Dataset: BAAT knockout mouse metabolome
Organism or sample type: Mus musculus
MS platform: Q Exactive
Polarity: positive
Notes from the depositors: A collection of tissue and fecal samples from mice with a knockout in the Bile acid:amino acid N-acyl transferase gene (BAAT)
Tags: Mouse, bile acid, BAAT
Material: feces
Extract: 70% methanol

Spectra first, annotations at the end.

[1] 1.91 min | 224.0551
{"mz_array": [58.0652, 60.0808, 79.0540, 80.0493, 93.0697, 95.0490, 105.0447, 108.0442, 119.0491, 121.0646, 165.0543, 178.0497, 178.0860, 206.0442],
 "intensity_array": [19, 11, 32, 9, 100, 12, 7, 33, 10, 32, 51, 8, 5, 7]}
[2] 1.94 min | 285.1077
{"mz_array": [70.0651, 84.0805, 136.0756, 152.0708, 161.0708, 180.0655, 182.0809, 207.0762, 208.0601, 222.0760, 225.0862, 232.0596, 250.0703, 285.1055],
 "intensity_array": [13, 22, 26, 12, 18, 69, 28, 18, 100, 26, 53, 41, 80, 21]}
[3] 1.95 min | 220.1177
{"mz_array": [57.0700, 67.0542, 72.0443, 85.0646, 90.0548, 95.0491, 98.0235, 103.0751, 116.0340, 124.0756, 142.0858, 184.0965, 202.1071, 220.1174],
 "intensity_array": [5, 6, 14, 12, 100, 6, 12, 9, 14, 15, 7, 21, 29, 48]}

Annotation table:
1 (224.0551): Ion formula probably C10H10NO5+.
Assigned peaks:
- 206.0442 C10H8NO4+ (H2O lost)
- 178.0497 C9H8NO3+ (CH2O2 lost)
- 165.0543 C9H9O3+ (CHNO2 lost)
- 121.0646 C8H9O+
- 119.0491 C8H7O+
- 108.0442 C6H6NO+
- 95.0490 C6H7O+
- 93.0697 C7H9+
- 80.0493 C5H6N+
- 79.0540 C6H7+
2 (285.1077): Composition C12H17N2O6+; not identified further.
Assigned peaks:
- 285.1055 precursor
- 250.0703 C12H12NO5+ (H2O + NH3 lost)
- 232.0596 C12H10NO4+ (2 H2O + NH3 lost)
- 225.0862 C10H13N2O4+ (C2H4O2 lost)
- 222.0760 C11H12NO4+ (CH5NO2 lost)
- 208.0601 C10H10NO4+ (C2H7NO2 lost)
- 207.0762 C10H11N2O3+ (C2H6O3 lost)
- 182.0809 C9H12NO3+
- 180.0655 C9H10NO3+
- 161.0708 C9H9N2O+
- 152.0708 C8H10NO2+
- 136.0756 C8H10NO+
- 84.0805 C5H10N+
- 70.0651 C4H8N+
3 (220.1177): C9H17NO5, seen as [M+H]+. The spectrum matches pantothenic acid, CC(C)(CO)C(O)C(=O)NCCC(=O)O (MSI level 2).
Assigned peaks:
- 220.1174 precursor
- 202.1071 C9H16NO4+ (H2O lost)
- 184.0965 C9H14NO3+ (2 H2O lost)
- 142.0858 C7H12NO2+ (C2H6O3 lost)
- 124.0756 C7H10NO+ (C2H8O4 lost)
- 116.0340 C4H6NO3+ (*C(=O)NCCC(=O)O)
- 103.0751 C5H11O2+ (*C(O)C(C)(C)CO)
- 98.0235 C4H4NO2+
- 95.0491 C6H7O+
- 90.0548 C3H8NO2+
- 85.0646 C5H9O+
- 72.0443 C3H6NO+
- 67.0542 C5H7+
- 57.0700 C4H9+
